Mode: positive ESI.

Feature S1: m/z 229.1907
strong (>30%): 86.096 [C5H12N+ loss of C7H13NO2] 98.096 [C6H12N+ loss of C6H13NO2] 116.107 [C6H14NO+ loss of C6H11NO] 181.170 [C11H21N2+ loss of CH4O2]
medium (5-30%): 42.033 [C2H4N+ loss of C10H21NO2] 44.049 [C2H6N+ loss of C10H19NO2] 56.048 [C3H6N+ loss of C9H19NO2] 60.044 [C2H6NO+ loss of C10H19NO] 81.070 [C6H9+ loss of C6H16N2O2] 128.108 139.122 [C8H15N2+ loss of C4H10O2] 184.169 [C11H22NO+ loss of CH3NO]
weak (<5%): 41.038 43.017 43.053 46.027 57.070 [C4H9+ loss of C8H16N2O2] 69.068 78.034 79.054 83.068 97.088 112.075 125.105 137.106 140.105 152.129 156.174 [C10H22N+ loss of C2H3NO2]
ID: Ion formula C12H25N2O2+; adduct and structure open. Likely class: Carboxylic acids and derivatives. Retention 226 s.

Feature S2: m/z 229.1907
strong (>30%): 41.038 [C3H5+ loss of C9H20N2O2] 42.033 [C2H4N+ loss of C10H21NO2] 43.054 [C3H7+ loss of C9H18N2O2] 44.049 [C2H6N+ loss of C10H19NO2] 57.069 [C4H9+ loss of C8H16N2O2] 60.044 [C2H6NO+ loss of C10H19NO] 69.069 81.069 [C6H9+ loss of C6H16N2O2] 86.095 [C5H12N+ loss of C7H13NO2] 109.076 [C6H9N2+ loss of C6H16O2] 138.114 151.122 [C9H15N2+ loss of C3H10O2]
medium (5-30%): 43.017 53.038 [C4H5+ loss of C8H20N2O2] 55.054 [C4H7+ loss of C8H18N2O2] 56.049 [C3H6N+ loss of C9H19NO2] 59.048 [C3H7O+ loss of C9H18N2O] 68.049 [C4H6N+ loss of C8H19NO2] 70.066 [C4H8N+ loss of C8H17NO2] 79.054 [C6H7+ loss of C6H18N2O2] 82.050 84.080 [C5H10N+ loss of C7H15NO2] 95.060 [C5H7N2+ loss of C7H18O2] 114.044 116.107 [C6H14NO+ loss of C6H11NO] 139.100 152.128 155.120
ID: C12H25N2O2+; most likely C12H24N2O2 as [M+H]+. No structure assigned. Retention 226 s.

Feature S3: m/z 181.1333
strong (>30%): 70.065 [C4H8N+ loss of C6H9NO] 84.081 [C5H10N+ loss of C5H7NO] 181.133 [C10H17N2O+ precursor]
medium (5-30%): 42.033 [C2H4N+ loss of C8H13NO] 43.053 [C3H7+ loss of C7H10N2O] 57.069 [C4H9+ loss of C6H8N2O] 123.054 [C6H7N2O+ loss of C4H10] 138.079 [C7H10N2O+•] 139.086 [C7H11N2O+ loss of C3H6] 152.095
weak (<5%): 41.038 [C3H5+ loss of C7H12N2O] 53.037 82.065 88.013 98.046 122.059 124.098 135.092 136.099 148.098 151.086 165.102
ID: C10H17N2O+; most likely C10H16N2O as [M+H]+. No structure assigned. Retention 226 s.
Structure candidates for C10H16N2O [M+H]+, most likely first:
- 2-butyl-4-propan-2-ylidene-1H-imidazol-5-one, CCCCC1=NC(=C(C)C)C(=O)N1 (34%)
- other (66%)

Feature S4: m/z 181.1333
strong (>30%): 70.065 [C4H8N+ loss of C6H9NO] 181.134 [C10H17N2O+ precursor]
medium (5-30%): 42.033 [C2H4N+ loss of C8H13NO] 43.054 [C3H7+ loss of C7H10N2O] 57.070 [C4H9+ loss of C6H8N2O] 84.081 [C5H10N+ loss of C5H7NO] 123.054 [C6H7N2O+ loss of C4H10] 138.079 [C7H10N2O+•] 139.086 [C7H11N2O+ loss of C3H6] 151.086 [C8H11N2O+ loss of C2H6]
weak (<5%): 41.038 [C3H5+ loss of C7H12N2O] 44.049 86.097 111.092 122.059 125.070 135.092 152.094 164.106 166.109
ID: C10H17N2O+; most likely C10H16N2O as [M+H]+. No structure assigned. Retention 227 s.
Structure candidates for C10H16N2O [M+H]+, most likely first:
- 2-butyl-4-propan-2-ylidene-1H-imidazol-5-one, CCCCC1=NC(=C(C)C)C(=O)N1 (34%)
- other (66%)

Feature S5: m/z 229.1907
strong (>30%): 86.096 [C5H12N+ loss of C7H13NO2] 98.097 [C6H12N+ loss of C6H13NO2] 116.106 [C6H14NO+ loss of C6H11NO] 181.170 [C11H21N2+ loss of CH4O2] 184.169 [C11H22NO+ loss of CH3NO] 211.180 [C12H23N2O+ loss of H2O]
medium (5-30%): 81.071 132.102 [C6H14NO2+ loss of C6H11N] 139.124 229.192 [C12H25N2O2+ precursor]
weak (<5%): 44.047 56.050 [C3H6N+ loss of C9H19NO2] 57.070 [C4H9+ loss of C8H16N2O2] 73.064 [C4H9O+ loss of C8H16N2O] 79.055 [C6H7+ loss of C6H18N2O2] 112.075 116.070 137.106 155.117 158.080 166.158 [C11H20N+ loss of CH5NO2] 181.097 181.223 182.174 183.149 184.132 [C10H18NO2+ loss of C2H7N] 193.131 211.145
ID: C12H25N2O2+; most likely C12H24N2O2 as [M+H]+. No structure assigned. Likely class: Carboxylic acids and derivatives. Retention 227 s.
Structure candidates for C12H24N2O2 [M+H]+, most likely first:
- 2-amino-4-methyl-N-[(2S)-1-oxohexan-2-yl]pentanamide, CCCCC(C=O)NC(=O)C(N)CC(C)C (7%)
- CC(C)CC(C=O)NC(=O)C(N)CC(C)C (6%)
- other (87%)

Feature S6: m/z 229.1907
strong (>30%): 86.096 [C5H12N+ loss of C7H13NO2] 116.106 [C6H14NO+ loss of C6H11NO] 181.170 [C11H21N2+ loss of CH4O2]
medium (5-30%): 44.049 [C2H6N+ loss of C10H19NO2] 58.064 [C3H8N+ loss of C9H17NO2] 68.049 [C4H6N+ loss of C8H19NO2] 69.070 [C5H9+ loss of C7H16N2O2] 79.054 [C6H7+ loss of C6H18N2O2] 81.070 [C6H9+ loss of C6H16N2O2] 98.096 [C6H12N+ loss of C6H13NO2] 113.060 [C6H9O2+ loss of C6H16N2] 128.106 [C7H14NO+ loss of C5H11NO] 137.107 139.122 [C8H15N2+ loss of C4H10O2] 155.117 [C8H15N2O+ loss of C4H10O] 156.175 [C10H22N+ loss of C2H3NO2] 180.031 184.170 [C11H22NO+ loss of CH3NO]
weak (<5%): 55.054 57.070 [C4H9+ loss of C8H16N2O2] 72.043 85.089 95.048 100.113 116.157 166.121 183.071 211.177
ID: Ion formula C12H25N2O2+; adduct and structure open. Likely class: Carboxylic acids and derivatives. Retention 227 s.

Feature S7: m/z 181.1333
strong (>30%): 70.065 [C4H8N+ loss of C6H9NO] 181.133 [C10H17N2O+ precursor]
medium (5-30%): 41.038 [C3H5+ loss of C7H12N2O] 42.033 [C2H4N+ loss of C8H13NO] 43.054 [C3H7+ loss of C7H10N2O] 57.070 [C4H9+ loss of C6H8N2O] 84.081 [C5H10N+ loss of C5H7NO] 123.055 [C6H7N2O+ loss of C4H10] 138.079 139.086 [C7H11N2O+ loss of C3H6]
weak (<5%): 53.038 109.074 111.092 125.108 135.090 151.086 [C8H11N2O+ loss of C2H6] 152.094 163.086
ID: Ion formula C10H17N2O+; adduct and structure open. Retention 228 s.

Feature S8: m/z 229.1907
strong (>30%): 86.096 [C5H12N+ loss of C7H13NO2] 98.096 [C6H12N+ loss of C6H13NO2] 116.107 [C6H14NO+ loss of C6H11NO] 181.170 [C11H21N2+ loss of CH4O2] 184.170 [C11H22NO+ loss of CH3NO] 211.181 [C12H23N2O+ loss of H2O]
medium (5-30%): 112.076 [C6H10NO+ loss of C6H15NO] 125.083 145.096 [C6H13N2O2+ loss of C6H12] 184.134 211.142 212.166 229.187
weak (<5%): 56.049 59.059 81.069 99.079 132.103 139.122 [C8H15N2+ loss of C4H10O2] 157.094 183.023
ID: C12H25N2O2+; most likely C12H24N2O2 as [M+H]+. No structure assigned. Likely class: Carboxylic acids and derivatives. Retention 228 s.
Structure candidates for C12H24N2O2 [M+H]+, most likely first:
- 2-amino-4-methyl-N-[(2S)-1-oxohexan-2-yl]pentanamide, CCCCC(C=O)NC(=O)C(N)CC(C)C (7%)
- CC(C)CC(C=O)NC(=O)C(N)CC(C)C (6%)
- other (87%)

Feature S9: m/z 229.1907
strong (>30%): 86.096 [C5H12N+ loss of C7H13NO2] 116.107 [C6H14NO+ loss of C6H11NO] 181.170 [C11H21N2+ loss of CH4O2]
medium (5-30%): 42.034 [C2H4N+ loss of C10H21NO2] 44.049 [C2H6N+ loss of C10H19NO2] 68.049 [C4H6N+ loss of C8H19NO2] 72.081 [C4H10N+ loss of C8H15NO2] 81.070 [C6H9+ loss of C6H16N2O2] 85.065 [C5H9O+ loss of C7H16N2O] 87.044 [C4H7O2+ loss of C8H18N2] 98.095 125.106 [C7H13N2+ loss of C5H12O2] 126.090 [C7H12NO+ loss of C5H13NO] 137.107 139.122 [C8H15N2+ loss of C4H10O2] 142.124 145.097 [C6H13N2O2+ loss of C6H12] 152.130 166.158 [C11H20N+ loss of CH5NO2] 184.132 [C10H18NO2+ loss of C2H7N] 184.169 [C11H22NO+ loss of CH3NO] 185.129 [C9H17N2O2+ loss of C3H8] 196.087 211.147 211.179 [C12H23N2O+ loss of H2O]
weak (<5%): 91.052 138.116 186.103
ID: C12H25N2O2+; most likely C12H24N2O2 as [M+H]+. No structure assigned. Likely class: Carboxylic acids and derivatives. Retention 228 s.

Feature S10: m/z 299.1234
strong (>30%): 85.084 136.999 148.039 [C8H6NO2+ loss of C5H13NO4] 179.045 [C8H7N2O3+ loss of C5H12O3] 181.095 207.110 221.055 [C10H9N2O4+ loss of C3H10O2] 235.107 [C12H15N2O3+ loss of CH2O2 + H2O] 235.141 262.973 263.103 [C13H15N2O4+ loss of 2 H2O] 281.113 [C13H17N2O5+ loss of H2O]
medium (5-30%): 41.039 [C3H5+] 43.054 [C3H7+] 80.048 [C5H6N+] 84.081 [C5H10N+] 124.037 127.048 139.051 [C6H7N2O2+ loss of C7H12O4] 153.011 167.083 169.096 [C8H13N2O2+ loss of C5H6O4] 169.964 179.117 [C10H15N2O+ loss of C3H4O5] 190.083 207.970 210.128 237.081
ID: C13H19N2O6+; most likely C13H18N2O6 as [M+H]+. No structure assigned. Retention 230 s.

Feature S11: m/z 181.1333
strong (>30%): 70.065 [C4H8N+ loss of C6H9NO] 84.081 [C5H10N+ loss of C5H7NO] 181.133 [C10H17N2O+ precursor]
medium (5-30%): 42.033 [C2H4N+ loss of C8H13NO] 57.070 [C4H9+ loss of C6H8N2O] 58.064 69.070 [C5H9+ loss of C5H8N2O] 116.930 123.056 [C6H7N2O+ loss of C4H10] 138.079 [C7H10N2O+•] 139.087 [C7H11N2O+ loss of C3H6] 152.093 164.107 [C10H14NO+ loss of NH3]
weak (<5%): 43.053 44.049 54.033 [C3H4N+ loss of C7H13NO] 55.053 [C4H7+ loss of C6H10N2O] 80.049 83.975 91.053 95.973 98.059 [C5H8NO+ loss of C5H9N] 121.951 122.949 132.955 136.113 152.129 176.000
ID: C10H17N2O+; most likely C10H16N2O as [M+H]+. No structure assigned. Retention 230 s.
Structure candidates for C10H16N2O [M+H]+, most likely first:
- 2-butyl-4-propan-2-ylidene-1H-imidazol-5-one, CCCCC1=NC(=C(C)C)C(=O)N1 (34%)
- other (66%)

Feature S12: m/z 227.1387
strong (>30%): 73.064 [C4H9O+ loss of C7H10N2O2] 191.117 [C11H15N2O+ loss of 2 H2O] 209.128 [C11H17N2O2+ loss of H2O] 227.139 [C11H19N2O3+ precursor]
medium (5-30%): 55.055 [C4H7+ loss of C7H12N2O3] 86.096 [C5H12N+ loss of C6H7NO3] 110.060 [C6H8NO+ loss of C5H11NO2] 123.090 124.060 146.027 149.070 [C8H9N2O+ loss of C3H10O2] 155.080 167.014 167.116 181.137 186.994 197.164 209.071 223.143
weak (<5%): 113.068 113.105 114.055 154.116 154.172 166.112 181.185 195.046 225.031
ID: Ion formula C11H19N2O3+; adduct and structure open. Retention 233 s.

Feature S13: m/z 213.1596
strong (>30%): 195.149 [C11H19N2O+ loss of H2O]
medium (5-30%): 57.070 [C4H9+ loss of C7H12N2O2] 94.065 [C6H8N+ loss of C5H13NO2] 95.073 111.091 [C6H11N2+ loss of C5H10O2] 136.100 [C8H12N2+•] 177.139 [C11H17N2+ loss of 2 H2O] 178.147 [C11H18N2+•]
weak (<5%): 41.038 67.054 83.060 84.960 135.091 163.123
ID: Ion formula C11H21N2O2+; adduct and structure open. Retention 235 s.

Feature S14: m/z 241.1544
strong (>30%): 205.134 [C12H17N2O+ loss of 2 H2O] 223.144 [C12H19N2O2+ loss of H2O]
medium (5-30%): 165.102 [C9H13N2O+ loss of C3H8O2] 241.154 [C12H21N2O3+ precursor]
weak (<5%): 163.085 224.146
ID: C12H21N2O3+; most likely C12H20N2O3 as [M+H]+. No structure assigned. Likely class: Diazines. Retention 236 s.

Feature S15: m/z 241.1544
strong (>30%): 205.134 [C12H17N2O+ loss of 2 H2O]
medium (5-30%): 94.065 [C6H8N+ loss of C6H13NO3] 95.072 163.086 [C9H11N2O+ loss of C3H10O2] 165.102 [C9H13N2O+ loss of C3H8O2] 223.143 [C12H19N2O2+ loss of H2O]
weak (<5%): 67.054 96.079 135.092 176.093 177.139 180.126 187.124
ID: C12H21N2O3+; most likely C12H20N2O3 as [M+H]+. No structure assigned. Likely class: Diazines. Retention 236 s.
Structure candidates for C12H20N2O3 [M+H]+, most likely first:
- CCC(C)(O)c1cnc(CC(C)C)c(=O)n1O (24%)
- CCC(C)(O)c1cnc(C(O)C(C)C)c(=O)[nH]1 (in silico) (3%)
- other (73%)

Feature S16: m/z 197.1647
strong (>30%): 41.038 [C3H5+ loss of C8H16N2O] 44.049 [C2H6N+ loss of C9H15NO] 57.070 [C4H9+ loss of C7H12N2O]
medium (5-30%): 54.033 [C3H4N+ loss of C8H17NO] 55.054 [C4H7+ loss of C7H14N2O] 56.049 [C3H6N+ loss of C8H15NO] 56.964 57.033 [C3H5O+ loss of C8H16N2] 70.065 [C4H8N+ loss of C7H13NO] 79.054 [C6H7+ loss of C5H14N2O] 86.098 109.075 111.052 112.064 121.075 141.101 [C7H13N2O+ loss of C4H8]
weak (<5%): 41.063 58.029 [C2H4NO+ loss of C9H17N] 81.990 82.065 [C5H8N+ loss of C6H13NO]
ID: Ion formula C11H21N2O+; adduct and structure open. Retention 236 s.

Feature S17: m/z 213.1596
strong (>30%): 195.149 [C11H19N2O+ loss of H2O]
medium (5-30%): 57.070 [C4H9+ loss of C7H12N2O2] 83.060 [C4H7N2+ loss of C7H14O2] 94.064 [C6H8N+ loss of C5H13NO2] 96.068 136.099 [C8H12N2+•] 177.138 [C11H17N2+ loss of 2 H2O] 178.147 [C11H18N2+•]
weak (<5%): 41.038 43.017 55.934 67.054 70.065 77.039 84.960 95.072 111.090 112.075 135.091 151.122 163.122 [C10H15N2+ loss of CH6O2]
ID: Ion formula C11H21N2O2+; adduct and structure open. Retention 237 s.

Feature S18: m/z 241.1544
strong (>30%): 205.134 [C12H17N2O+ loss of 2 H2O] 223.144 [C12H19N2O2+ loss of H2O]
medium (5-30%): 241.155 [C12H21N2O3+ precursor]
weak (<5%): 163.087 [C9H11N2O+ loss of C3H10O2] 165.102 223.221
ID: C12H21N2O3+; most likely C12H20N2O3 as [M+H]+. No structure assigned. Likely class: Diazines. Retention 238 s.

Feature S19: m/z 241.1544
strong (>30%): 205.134 [C12H17N2O+ loss of 2 H2O]
medium (5-30%): 94.065 [C6H8N+ loss of C6H13NO3] 95.072 163.087 [C9H11N2O+ loss of C3H10O2] 223.144 [C12H19N2O2+ loss of H2O]
weak (<5%): 96.081 135.091 149.071 165.100 177.102 [C10H13N2O+ loss of C2H8O2] 177.139 187.123 [C12H15N2+ loss of 3 H2O]
ID: C12H21N2O3+; most likely C12H20N2O3 as [M+H]+. No structure assigned. Likely class: Diazines. Retention 238 s.
Structure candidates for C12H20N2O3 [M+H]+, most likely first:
- CCC(C)(O)c1cnc(CC(C)C)c(=O)n1O (24%)
- CCC(C)(O)c1cnc(C(O)C(C)C)c(=O)[nH]1 (in silico) (3%)
- other (73%)

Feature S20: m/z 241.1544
strong (>30%): 205.133 [C12H17N2O+ loss of 2 H2O] 223.144 [C12H19N2O2+ loss of H2O] 241.154 [C12H21N2O3+ precursor]
weak (<5%): 163.086 165.103 205.205
ID: C12H21N2O3+; most likely C12H20N2O3 as [M+H]+. No structure assigned. Likely class: Diazines. Retention 239 s.

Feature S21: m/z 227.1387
strong (>30%): 191.118 [C11H15N2O+ loss of 2 H2O] 209.129 [C11H17N2O2+ loss of H2O]
medium (5-30%): 110.060 [C6H8NO+ loss of C5H11NO2] 127.086 [C6H11N2O+ loss of C5H8O2] 149.071 [C8H9N2O+ loss of C3H10O2] 227.139 [C11H19N2O3+ precursor]
weak (<5%): 73.064 [C4H9O+ loss of C7H10N2O2] 82.065 191.187
ID: C11H19N2O3+; most likely C11H18N2O3 as [M+H]+. No structure assigned. Likely class: Diazines. Retention 240 s.

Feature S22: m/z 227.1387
strong (>30%): 42.033 [C2H4N+ loss of C9H15NO3] 53.038 [C4H5+ loss of C7H14N2O3] 55.054 [C4H7+ loss of C7H12N2O3] 65.038 [C5H5+ loss of C6H14N2O3] 67.054 [C5H7+ loss of C6H12N2O3] 80.050 [C5H6N+ loss of C6H13NO3] 82.065 [C5H8N+ loss of C6H11NO3] 94.065 [C6H8N+ loss of C5H11NO3] 121.076 [C7H9N2+ loss of C4H10O3]
medium (5-30%): 41.038 [C3H5+ loss of C8H14N2O3] 67.041 68.050 [C4H6N+ loss of C7H13NO3] 77.038 [C6H5+ loss of C5H14N2O3] 81.057 105.044 [C6H5N2+ loss of C5H14O3] 106.052 [C6H6N2+•] 106.064 [C7H8N+ loss of C4H11NO3] 109.076 [C6H9N2+ loss of C5H10O3] 122.083 [C7H10N2+•] 131.073 [C9H9N+•] 147.091 [C9H11N2+ loss of C2H8O3] 149.071 [C8H9N2O+ loss of C3H10O2] 150.078 [C8H10N2O+•] 151.086 [C8H11N2O+ loss of C3H8O2] 157.077 161.071 [C9H9N2O+ loss of C2H10O2] 167.081 [C8H11N2O2+ loss of C3H8O] 175.086 [C10H11N2O+ loss of CH8O2]
ID: C11H19N2O3+; most likely C11H18N2O3 as [M+H]+. No structure assigned. Retention 240 s.

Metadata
Organism or sample type: Aspergillus section Flavi
Instrument: Agilent Quadrupole Time-of-Flight LC/MS
Sample: material: agar culture plugs; medium: Czapek yeast agar (CYA); extract: isopropanol:ethyl acetate (1:3) with 1% formic acid; time: 7 days
Title: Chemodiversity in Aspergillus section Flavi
